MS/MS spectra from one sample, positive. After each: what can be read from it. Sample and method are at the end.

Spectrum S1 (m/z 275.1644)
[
(91.054 0.181) "C7H7+"
(93.070 0.157) "C7H9+"
(95.086 0.213) "C7H11+"
(105.070 0.647) "C8H9+"
(107.086 0.196) "C8H11+"
(119.085 0.222) "C9H11+"
(121.101 0.161) "C9H13+"
(131.086 0.203) "C10H11+"
(133.101 0.275) "C10H13+"
(135.081 0.152) "C9H11O+"
(145.102 0.191) "C11H13+"
(147.117 0.643) "C11H15+"
(149.096 0.188) "C10H13O+"
(161.133 0.252) "C12H17+"
(171.117 0.192)
(177.091 0.509) "C11H13O2+"
(187.149 0.158) "C14H19+"
(211.149 0.283)
(229.159 0.637) "C16H21O+"
(257.154 0.755) "C17H21O2+"
(257.191 0.254)
(275.165 1.000) "precursor"
]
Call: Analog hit: Alloalantolactone | C=C1C(=O)OC2CC3(C)CCCC(C)=C3CC12 | [M+H]+ | delta +42.0106 | +C2H2O. (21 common, 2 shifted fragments) Ion C17H23O3+, neutral C17H22O3. The formula is firmer than the structure. RT 295 s.

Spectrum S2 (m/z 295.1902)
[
(55.018 0.062) "C3H3O+"
(55.055 0.041) "C4H7+"
(67.055 0.054) "C5H7+"
(69.070 0.076) "C5H9+"
(79.054 0.043) "C6H7+"
(81.070 0.146) "C6H9+"
(83.086 0.060) "C6H11+"
(93.070 0.085) "C7H9+"
(95.086 0.204) "C7H11+"
(107.086 0.067) "C8H11+"
(109.101 0.059) "C8H13+"
(111.081 0.042) "C7H11O+"
(121.101 0.080) "C9H13+"
(123.044 1.000) "C7H7O2+"
(137.097 0.057) "C9H13O+"
(139.112 0.046) "C9H15O+"
(147.117 0.046) "C11H15+"
(149.060 0.046) "C9H9O2+"
(151.112 0.071) "C10H15O+"
(163.075 0.143) "C10H11O2+"
(277.180 0.417) "C17H25O3+"
(277.216 0.247)
]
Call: Ion formula C17H27O4+; adduct and structure open. RT 305 s.

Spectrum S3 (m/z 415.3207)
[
(81.070 0.301)
(93.070 0.127) "C7H9+"
(95.086 0.378) "C7H11+"
(97.101 0.300)
(105.070 0.131) "C8H9+"
(107.085 0.606) "C8H11+"
(109.101 0.479) "C8H13+"
(119.086 0.508) "C9H11+"
(121.101 0.308) "C9H13+"
(133.101 0.361) "C10H13+"
(145.102 0.403) "C11H13+"
(147.117 0.555) "C11H15+"
(159.117 0.675) "C12H15+"
(161.132 0.378) "C12H17+"
(173.133 0.309) "C13H17+"
(187.147 0.112) "C14H19+"
(213.164 0.137) "C16H21+"
(227.179 0.122) "C17H23+"
(289.217 0.471) "C19H29O2+"
(303.233 0.553) "C20H31O2+"
(397.310 1.000) "C27H41O2+"
(415.321 0.639) "precursor"
]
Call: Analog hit: Latimerol | CC(CCCC(CO)CO)C1CCC2C3C(O)CC4CC(O)CCC4(C)C3CC(O)C12C | [M+H-2H2O]+ | delta -2.0157 | -H2. 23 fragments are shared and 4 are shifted. That gives C27H43O3+. The scaffold is a hypothesis. RT 316 s.

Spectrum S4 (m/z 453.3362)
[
(81.070 0.312) "C6H9+"
(93.070 0.268) "C7H9+"
(95.086 0.753) "C7H11+"
(107.086 0.322) "C8H11+"
(109.101 1.000) "C8H13+"
(119.086 0.426) "C9H11+"
(121.101 0.487) "C9H13+"
(133.101 0.284) "C10H13+"
(135.117 0.392) "C10H15+"
(145.101 0.345) "C11H13+"
(147.117 0.332) "C11H15+"
(149.133 0.259) "C11H17+"
(159.117 0.415) "C12H15+"
(161.132 0.269) "C12H17+"
(163.148 0.264) "C12H19+"
(173.133 0.260) "C13H17+"
(175.148 0.270) "C13H19+"
(201.164 0.358) "C15H21+"
(203.179 0.551) "C15H23+"
(215.180 0.274) "C16H23+"
(217.195 0.302) "C16H25+"
(453.338 0.913) "precursor"
]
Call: Ion formula C30H45O3+; adduct and structure open. RT 317 s.

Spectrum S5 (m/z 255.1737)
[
(55.948 0.035)
(77.911 0.038)
(84.081 0.056)
(95.085 0.039)
(107.086 0.067) "C8H11+"
(111.080 0.060) "C7H11O+"
(125.096 0.048) "C8H13O+"
(130.089 0.038)
(143.086 0.650) "C11H11+"
(145.101 1.000) "C11H13+"
(157.866 0.037)
(171.803 0.044)
(181.101 0.080) "C14H13+"
(186.209 0.042)
(195.117 0.202) "C15H15+"
(197.133 0.071) "C15H17+"
(199.149 0.064) "C15H19+"
(227.176 0.040)
(237.164 0.502) "C18H21+"
(255.175 0.619) "precursor"
]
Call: Ion formula probably C18H23O+. RT 325 s.

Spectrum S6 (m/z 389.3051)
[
(53.945 0.050)
(89.985 0.068)
(95.085 0.113) "C7H11+"
(123.044 0.403) "C7H7O2+"
(131.100 0.066)
(137.060 1.000) "C8H9O2+"
(163.076 0.099) "C10H11O2+"
(239.891 0.071)
(371.295 0.108) "C25H39O2+"
(389.306 0.114) "precursor"
]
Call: Ion formula C25H41O3+; adduct and structure open. RT 353 s.

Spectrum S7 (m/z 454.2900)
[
(57.070 0.108) "C4H9+"
(62.061 0.238) "C2H8NO+"
(71.086 0.100) "C5H11+"
(81.070 0.031)
(85.101 0.100) "C6H13+"
(95.086 0.043) "C7H11+"
(98.984 0.058) "H4O4P+"
(155.010 0.224) "C3H8O5P+"
(282.278 0.087) "C18H36NO+"
(313.274 1.000) "C19H37O3+"
]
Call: Lipid LPE 16:0 (C21H44NO7P, [M+H]+); chains and positions are not fixed. RT 370 s.

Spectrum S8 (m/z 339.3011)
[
(69.070 0.040) "C5H9+"
(81.070 0.031)
(83.086 0.115) "C6H11+"
(95.085 0.054) "C7H11+"
(109.101 0.036)
(128.107 0.053) "C7H14NO+"
(157.134 1.000) "C8H17N2O+"
(183.174 0.050) "C12H23O+"
(239.212 0.217) "C14H27N2O+"
(321.290 0.109) "C20H37N2O+"
(339.301 0.933) "precursor"
]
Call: Ion formula C20H39N2O2+; adduct and structure open. RT 372 s.

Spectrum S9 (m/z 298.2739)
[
(62.061 1.000) "C2H8NO+"
(107.124 0.037)
(176.132 0.038)
(197.828 0.036)
(281.248 0.045) "C18H33O2+"
(298.273 0.203) "precursor"
]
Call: [M+H]+ of NAE 16:1, C18H35NO2 (rule-based lipid annotation). RT 403 s.

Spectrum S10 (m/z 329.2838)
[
(67.055 0.121) "C5H7+"
(69.070 0.076) "C5H9+"
(81.070 0.307) "C6H9+"
(93.070 0.208) "C7H9+"
(95.086 0.493) "C7H11+"
(107.086 0.242) "C8H11+"
(109.101 1.000) "C8H13+"
(119.086 0.106) "C9H11+"
(121.101 0.597) "C9H13+"
(123.117 0.393) "C9H15+"
(133.102 0.100) "C10H13+"
(135.117 0.098) "C10H15+"
(145.102 0.075) "C11H13+"
(147.117 0.134) "C11H15+"
(149.133 0.111) "C11H17+"
(159.118 0.108) "C12H15+"
(161.133 0.290) "C12H17+"
(175.148 0.220) "C13H19+"
(189.165 0.083) "C14H21+"
(271.243 0.121) "C20H31+"
(311.273 0.097) "C23H35+"
(329.283 0.562) "precursor"
]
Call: Ion formula C23H37O+; adduct and structure open. RT 425 s.

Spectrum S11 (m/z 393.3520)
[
(81.070 0.101) "C6H9+"
(95.086 0.300) "C7H11+"
(107.085 0.072) "C8H11+"
(109.101 0.272) "C8H13+"
(121.101 0.216) "C9H13+"
(123.117 0.100) "C9H15+"
(133.102 0.081) "C10H13+"
(135.117 0.086) "C10H15+"
(149.133 0.096) "C11H17+"
(159.118 0.082) "C12H15+"
(161.133 0.075) "C12H17+"
(163.148 0.092) "C12H19+"
(177.164 0.229) "C13H21+"
(189.164 0.072) "C14H21+"
(201.164 0.077) "C15H21+"
(203.180 0.105) "C15H23+"
(215.181 0.080) "C16H23+"
(229.196 0.166) "C17H25+"
(255.211 0.070) "C19H27+"
(283.241 0.066) "C21H31+"
(311.272 0.067)
(393.352 1.000) "precursor"
]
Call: Ion formula C29H45+; adduct and structure open. RT 477 s.

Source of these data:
Organism or sample type: Mus musculus
MS platform: Q Exactive
This injection: method: C18 reverse phase, positive mode, Q Exactive; social defeat: SHC; material: feces; latitude and longitude as deposited: 40.10 N, 107.25 W; setting: normal light:dark cycle; strain: C57BL/6N; time: day 62; treatment: vehicle (borate-buffered saline)
Project: ONR Primary - Stool
Tags: GNPS, stool, sleep, metabolomics
